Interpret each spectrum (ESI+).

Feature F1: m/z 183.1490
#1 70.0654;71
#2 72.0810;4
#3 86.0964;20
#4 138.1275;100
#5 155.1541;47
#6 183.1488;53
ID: Fragment formulas: 155.1541 C9H19N2+, 138.1275 C9H16N+, 86.0964 C5H12N+, 72.0810 C4H10N+, 70.0654 C4H8N+. Composition C10H19N2O+; not identified further. Confidence 0.94. RT 2.5 min.

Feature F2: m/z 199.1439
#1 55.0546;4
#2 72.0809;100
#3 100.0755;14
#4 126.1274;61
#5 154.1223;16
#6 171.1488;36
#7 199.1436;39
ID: Assigned ions: 126.1274 C8H16N+, 72.0809 C4H10N+. Composition C10H19N2O2+; not identified further. Confidence 1.00. RT 2.5 min.

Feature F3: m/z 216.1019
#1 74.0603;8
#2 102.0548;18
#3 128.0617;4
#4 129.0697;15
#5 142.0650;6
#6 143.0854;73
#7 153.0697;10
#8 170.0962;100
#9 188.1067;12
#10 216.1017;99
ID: Fragments: 170.0962 C12H12N+, 143.0854 C11H11+, 129.0697 C10H9+, 102.0548 C4H8NO2+. C13H14NO2+; most likely C13H13NO2 as [M+H]+. No structure assigned. Confidence 0.85. RT 2.5 min.

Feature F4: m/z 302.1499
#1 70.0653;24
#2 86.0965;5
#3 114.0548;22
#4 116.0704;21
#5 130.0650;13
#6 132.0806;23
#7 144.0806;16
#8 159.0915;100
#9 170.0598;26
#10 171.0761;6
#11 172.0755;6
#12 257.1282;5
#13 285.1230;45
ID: The precursor loses H3N (ammonia) to 285.1230. Marker ions: 159.0915 tryptophan immonium. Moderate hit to trp-pro, NC(Cc1c[nH]c2ccccc12)C(=O)N1CCCC1C(=O)O; C16H19N3O3 as [M+H]+. The formula is firmer than the structure. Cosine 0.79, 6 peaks. RT 2.5 min.

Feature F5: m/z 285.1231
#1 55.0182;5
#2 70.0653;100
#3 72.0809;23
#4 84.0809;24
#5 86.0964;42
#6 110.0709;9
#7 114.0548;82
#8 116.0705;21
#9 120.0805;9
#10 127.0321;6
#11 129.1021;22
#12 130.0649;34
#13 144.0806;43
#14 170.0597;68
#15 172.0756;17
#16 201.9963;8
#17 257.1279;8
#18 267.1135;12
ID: Fragment formulas: 170.0597 C11H8NO+, 144.0806 C10H10N+, 114.0548 C5H8NO2+, 70.0653 C4H8N+. Composition C16H17N2O3+; not identified further. Confidence 0.97. RT 2.6 min.

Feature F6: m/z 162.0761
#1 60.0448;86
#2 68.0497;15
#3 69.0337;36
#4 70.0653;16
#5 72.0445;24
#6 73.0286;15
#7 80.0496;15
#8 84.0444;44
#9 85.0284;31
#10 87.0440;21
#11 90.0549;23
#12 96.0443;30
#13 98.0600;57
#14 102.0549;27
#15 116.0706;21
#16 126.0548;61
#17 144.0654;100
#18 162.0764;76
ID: Assigned ions: 144.0654 C6H10NO3+, 126.0548 C6H8NO2+, 98.0600 C5H8NO+, 84.0444 C4H6NO+, 69.0337 C4H5O+, 60.0448 C2H6NO+. Composition C6H12NO4+; not identified further. Confidence 1.00. RT 2.6 min.

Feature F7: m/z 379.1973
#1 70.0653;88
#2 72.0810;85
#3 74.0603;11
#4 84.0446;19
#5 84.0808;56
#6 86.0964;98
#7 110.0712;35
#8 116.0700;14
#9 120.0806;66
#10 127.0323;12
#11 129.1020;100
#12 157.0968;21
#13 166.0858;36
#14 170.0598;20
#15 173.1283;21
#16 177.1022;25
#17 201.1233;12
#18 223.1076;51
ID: Assigned ions: 129.1020 C6H13N2O+, 86.0964 C5H12N+. C18H27N4O5+; most likely C18H26N4O5 as [M+H]+. No structure assigned. Confidence 0.96. RT 2.6 min.
Structure candidates for C18H26N4O5 [M+H]+, most likely first: CC(C)C(NC(=O)CN)C(=O)NCC(=O)NC(Cc1ccccc1)C(=O)O (in silico): 0.21 | other: 0.79

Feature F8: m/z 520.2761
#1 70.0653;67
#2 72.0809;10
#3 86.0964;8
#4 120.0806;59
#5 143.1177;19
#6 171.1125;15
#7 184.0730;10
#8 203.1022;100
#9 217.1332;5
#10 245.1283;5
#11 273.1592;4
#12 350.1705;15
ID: Peaks explained: 203.1022 C8H15N2O4+, 70.0653 C4H8N+. C25H38N5O7+; most likely C25H37N5O7 as [M+H]+. No structure assigned. Confidence 1.00. RT 2.7 min.
Structure candidates for C25H37N5O7 [M+H]+, most likely first: CC(N)C(=O)NC(C(=O)NC(Cc1ccccc1)C(=O)N1CCCC1C(=O)NC(CO)C(=O)O)C(C)C (in silico): 0.14 | other: 0.86

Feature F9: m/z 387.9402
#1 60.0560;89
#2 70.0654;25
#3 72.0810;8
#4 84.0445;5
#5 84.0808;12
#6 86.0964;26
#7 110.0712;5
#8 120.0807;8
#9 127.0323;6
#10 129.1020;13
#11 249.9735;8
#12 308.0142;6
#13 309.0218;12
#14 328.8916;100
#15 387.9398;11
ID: Fragments: 328.8916 C10H7Br2N2O+, 120.0807 C8H10N+, 84.0808 C5H10N+, 70.0654 C4H8N+. C11H12Br2N5O+; most likely C11H11Br2N5O as [M+H]+. No structure assigned. Confidence 0.92. RT 2.7 min.
Structure candidates for C11H11Br2N5O [M+H]+, most likely first: cylindradine A, NC1=NC2c3[nH]c(Br)c(Br)c3C(=O)N3CCCC23N1: 0.16 | Dibromoisophakellin, N=C1NC2c3c([nH]c(Br)c3Br)C(=O)N3CCCC23N1: 0.13 | Dibromophakellin - CASMI2016 Category 1 - Challenge 6, NC1=NC2n3c(cc(Br)c3Br)C(=O)N3CCCC23N1: 0.06 | other: 0.65

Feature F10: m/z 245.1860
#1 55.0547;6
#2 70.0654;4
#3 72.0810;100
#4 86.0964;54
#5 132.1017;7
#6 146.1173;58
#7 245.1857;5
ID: Fragments: 146.1173 C7H16NO2+, 132.1017 C6H14NO2+, 86.0964 C5H12N+, 72.0810 C4H10N+, 70.0654 C4H8N+, 55.0547 C4H7+. C12H25N2O3+; most likely C12H24N2O3 as [M+H]+. No structure assigned. Confidence 1.00. RT 2.7 min.

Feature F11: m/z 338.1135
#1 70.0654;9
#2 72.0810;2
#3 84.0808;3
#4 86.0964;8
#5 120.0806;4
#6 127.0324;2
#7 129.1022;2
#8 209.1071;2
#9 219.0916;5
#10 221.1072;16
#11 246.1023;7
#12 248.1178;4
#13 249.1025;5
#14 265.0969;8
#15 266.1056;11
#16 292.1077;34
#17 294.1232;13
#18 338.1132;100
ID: Peaks explained: 294.1232 C17H16N3O2+, 292.1077 C17H14N3O2+, 265.0969 C16H13N2O2+, 246.1023 C16H12N3+, 221.1072 C15H13N2+, 70.0654 C4H8N+. Formula C18H15N3O4 ([M+H]+), rings plus double bonds: 13. No structure assigned. RT 2.7 min.

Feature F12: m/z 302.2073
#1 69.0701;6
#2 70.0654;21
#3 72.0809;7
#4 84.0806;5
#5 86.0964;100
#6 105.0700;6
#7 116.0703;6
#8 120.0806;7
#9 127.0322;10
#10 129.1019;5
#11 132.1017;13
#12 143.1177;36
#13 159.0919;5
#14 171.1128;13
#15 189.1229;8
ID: C14H28N3O4+; most likely C14H27N3O4 as [M+H]+. No structure assigned. Confidence 0.97. RT 2.7 min.

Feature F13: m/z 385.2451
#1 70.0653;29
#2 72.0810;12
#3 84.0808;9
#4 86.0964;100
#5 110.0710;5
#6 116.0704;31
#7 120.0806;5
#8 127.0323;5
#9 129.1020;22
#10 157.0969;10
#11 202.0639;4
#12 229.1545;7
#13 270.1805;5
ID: C18H33N4O5+; most likely C18H32N4O5 as [M+H]+. No structure assigned. Confidence 0.97. RT 2.7 min.

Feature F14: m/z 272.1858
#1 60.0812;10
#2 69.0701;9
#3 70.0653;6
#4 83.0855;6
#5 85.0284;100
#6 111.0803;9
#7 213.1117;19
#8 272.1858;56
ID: Main product ions: 213.1117 C11H17O4+, 85.0284 C4H5O2+. [M+H]+ of CAR 7:1, C14H25NO4 (rule-based lipid annotation). RT 2.7 min.

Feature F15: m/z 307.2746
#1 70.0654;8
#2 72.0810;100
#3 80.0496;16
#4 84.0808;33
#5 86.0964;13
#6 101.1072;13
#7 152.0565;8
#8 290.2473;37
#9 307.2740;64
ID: Main product ions: 290.2473 C19H32NO+, 84.0808 C5H10N+, 80.0496 C5H6N+, 72.0810 C4H10N+. C19H35N2O+; most likely C19H34N2O as [M+H]+. No structure assigned. Confidence 0.80. RT 2.7 min.
Structure candidates for C19H34N2O [M+H]+, most likely first: CC(C)=CCCC(C)=CCCC(C)=CC(=O)NCCCCN (in silico): 0.12 | other: 0.88

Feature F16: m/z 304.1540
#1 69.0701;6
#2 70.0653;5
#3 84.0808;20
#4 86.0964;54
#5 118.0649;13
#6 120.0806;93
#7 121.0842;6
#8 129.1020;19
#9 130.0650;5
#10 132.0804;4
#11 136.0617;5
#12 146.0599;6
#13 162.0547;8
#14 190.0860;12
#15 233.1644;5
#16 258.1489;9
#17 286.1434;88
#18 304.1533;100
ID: Peaks explained: 286.1434 C17H20NO3+, 120.0806 C8H10N+, 86.0964 C5H12N+. Composition C17H22NO4+; not identified further. Confidence 0.99. RT 2.8 min.

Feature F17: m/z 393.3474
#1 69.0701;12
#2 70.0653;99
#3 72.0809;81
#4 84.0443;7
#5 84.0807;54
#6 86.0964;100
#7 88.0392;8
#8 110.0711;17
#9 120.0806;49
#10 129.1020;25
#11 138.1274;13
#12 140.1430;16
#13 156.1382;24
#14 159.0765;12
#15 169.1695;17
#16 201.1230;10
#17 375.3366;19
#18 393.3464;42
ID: Fragments: 86.0964 C5H12N+, 70.0653 C4H8N+. The ion is best explained as C24H45N2O2+. RT 2.8 min.

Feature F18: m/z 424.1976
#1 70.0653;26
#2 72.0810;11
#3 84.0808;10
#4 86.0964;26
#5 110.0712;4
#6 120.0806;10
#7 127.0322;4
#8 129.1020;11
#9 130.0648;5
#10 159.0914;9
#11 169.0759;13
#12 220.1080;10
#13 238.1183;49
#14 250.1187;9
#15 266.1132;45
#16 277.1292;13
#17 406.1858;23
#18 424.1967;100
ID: Ion formula probably C22H26N5O4+. Confidence 0.76. RT 2.8 min.

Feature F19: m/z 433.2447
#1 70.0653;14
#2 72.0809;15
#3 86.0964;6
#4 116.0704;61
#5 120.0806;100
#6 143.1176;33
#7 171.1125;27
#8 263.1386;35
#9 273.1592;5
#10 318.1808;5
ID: Peaks explained: 263.1386 C14H19N2O3+, 120.0806 C8H10N+, 116.0704 C5H10NO2+. C22H33N4O5+; most likely C22H32N4O5 as [M+H]+. No structure assigned. Confidence 0.99. RT 2.9 min.
Structure candidates for C22H32N4O5 [M+H]+, most likely first: CC(N)C(=O)NC(C(=O)NC(Cc1ccccc1)C(=O)N1CCCC1C(=O)O)C(C)C (in silico): 0.14 | other: 0.86

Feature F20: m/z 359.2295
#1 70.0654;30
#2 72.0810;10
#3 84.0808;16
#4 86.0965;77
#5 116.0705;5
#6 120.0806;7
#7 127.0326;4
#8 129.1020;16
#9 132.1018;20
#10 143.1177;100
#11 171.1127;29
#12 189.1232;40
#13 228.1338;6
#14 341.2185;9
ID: Fragment formulas: 143.1177 C7H15N2O+, 86.0965 C5H12N+. C16H31N4O5+; most likely C16H30N4O5 as [M+H]+. No structure assigned. Confidence 0.96. RT 2.9 min.

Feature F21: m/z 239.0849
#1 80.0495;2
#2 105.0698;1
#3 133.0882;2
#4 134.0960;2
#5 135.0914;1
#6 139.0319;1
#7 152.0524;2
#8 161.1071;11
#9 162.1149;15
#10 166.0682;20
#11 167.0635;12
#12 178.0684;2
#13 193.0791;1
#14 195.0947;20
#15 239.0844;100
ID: Peaks explained: 195.0947 C10H15N2S+, 167.0635 C8H11N2S+, 166.0682 C9H12NS+, 161.1071 C10H13N2+. Composition C11H15N2O2S+; not identified further. Confidence 0.96. RT 2.9 min.

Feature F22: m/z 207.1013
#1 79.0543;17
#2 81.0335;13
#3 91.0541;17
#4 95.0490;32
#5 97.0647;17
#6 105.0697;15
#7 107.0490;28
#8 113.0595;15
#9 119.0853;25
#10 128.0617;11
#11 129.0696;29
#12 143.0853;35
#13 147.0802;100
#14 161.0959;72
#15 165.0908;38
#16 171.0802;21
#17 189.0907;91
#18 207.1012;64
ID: Peaks explained: 189.0907 C12H13O2+, 165.0908 C10H13O2+, 161.0959 C11H13O+, 147.0802 C10H11O+, 143.0853 C11H11+, 95.0490 C6H7O+. Composition C12H15O3+; not identified further. Confidence 1.00. RT 3.0 min.

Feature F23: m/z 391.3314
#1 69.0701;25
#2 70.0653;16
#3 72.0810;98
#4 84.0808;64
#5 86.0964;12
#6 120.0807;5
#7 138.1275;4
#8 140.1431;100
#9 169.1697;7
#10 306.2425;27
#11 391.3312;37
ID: Main product ions: 140.1431 C9H18N+, 84.0808 C5H10N+, 72.0810 C4H10N+. Composition C24H43N2O2+; not identified further. Likely class: Prenol lipids. Confidence 0.97. RT 3.0 min.

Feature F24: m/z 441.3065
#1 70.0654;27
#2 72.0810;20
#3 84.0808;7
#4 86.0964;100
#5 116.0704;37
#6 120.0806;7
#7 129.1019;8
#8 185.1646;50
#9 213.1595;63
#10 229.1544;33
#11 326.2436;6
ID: Fragments: 213.1595 C11H21N2O2+, 185.1646 C10H21N2O+, 116.0704 C5H10NO2+, 86.0964 C5H12N+. C22H41N4O5+; most likely C22H40N4O5 as [M+H]+. No structure assigned. Confidence 0.99. RT 3.1 min.

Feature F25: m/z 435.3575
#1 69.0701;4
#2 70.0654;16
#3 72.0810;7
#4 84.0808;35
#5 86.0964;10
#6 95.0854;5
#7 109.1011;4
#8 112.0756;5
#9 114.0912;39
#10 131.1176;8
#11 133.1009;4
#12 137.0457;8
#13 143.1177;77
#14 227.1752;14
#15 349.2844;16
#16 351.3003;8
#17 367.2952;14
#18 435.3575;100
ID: Composition C26H47N2O3+; not identified further. Confidence 0.99. RT 3.1 min.

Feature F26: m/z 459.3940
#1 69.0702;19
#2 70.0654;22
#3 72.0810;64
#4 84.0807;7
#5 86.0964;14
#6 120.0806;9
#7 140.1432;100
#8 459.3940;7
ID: Main product ions: 140.1432 C9H18N+, 72.0810 C4H10N+. Composition C29H51N2O2+; not identified further. Confidence 0.99. RT 3.1 min.

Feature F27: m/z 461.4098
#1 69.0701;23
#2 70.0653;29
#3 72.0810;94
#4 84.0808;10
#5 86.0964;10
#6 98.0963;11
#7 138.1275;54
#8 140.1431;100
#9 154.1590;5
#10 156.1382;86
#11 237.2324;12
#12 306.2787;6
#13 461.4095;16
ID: Main product ions: 156.1382 C9H18NO+, 140.1431 C9H18N+, 138.1275 C9H16N+, 72.0810 C4H10N+. C29H53N2O2+; most likely C29H52N2O2 as [M+H]+. No structure assigned. Confidence 0.72. RT 3.1 min.

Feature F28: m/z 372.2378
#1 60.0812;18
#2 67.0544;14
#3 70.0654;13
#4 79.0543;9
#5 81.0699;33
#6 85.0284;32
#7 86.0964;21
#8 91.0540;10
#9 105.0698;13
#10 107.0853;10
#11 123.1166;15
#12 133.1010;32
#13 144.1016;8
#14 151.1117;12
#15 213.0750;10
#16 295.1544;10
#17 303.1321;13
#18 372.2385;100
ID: Fragments: 133.1010 C10H13+, 81.0699 C6H9+. Level 3: CAR 12:2;O2 | C19H33NO6 | [M+H]+. The places of the oxygens and of any double bond are not determined. RT 3.1 min.

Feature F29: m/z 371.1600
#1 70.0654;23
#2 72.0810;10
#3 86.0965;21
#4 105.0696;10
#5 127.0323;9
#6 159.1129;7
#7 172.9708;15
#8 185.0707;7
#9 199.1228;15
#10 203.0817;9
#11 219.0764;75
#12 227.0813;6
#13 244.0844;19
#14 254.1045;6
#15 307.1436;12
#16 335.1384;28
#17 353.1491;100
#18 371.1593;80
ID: Assigned ions: 353.1491 C20H21N2O4+, 219.0764 C11H11N2O3+. Ion formula probably C20H23N2O5+. Confidence 0.80. RT 3.2 min.

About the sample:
Source given for the study: environmental samples
Mass spectrometer: Q Exactive
Study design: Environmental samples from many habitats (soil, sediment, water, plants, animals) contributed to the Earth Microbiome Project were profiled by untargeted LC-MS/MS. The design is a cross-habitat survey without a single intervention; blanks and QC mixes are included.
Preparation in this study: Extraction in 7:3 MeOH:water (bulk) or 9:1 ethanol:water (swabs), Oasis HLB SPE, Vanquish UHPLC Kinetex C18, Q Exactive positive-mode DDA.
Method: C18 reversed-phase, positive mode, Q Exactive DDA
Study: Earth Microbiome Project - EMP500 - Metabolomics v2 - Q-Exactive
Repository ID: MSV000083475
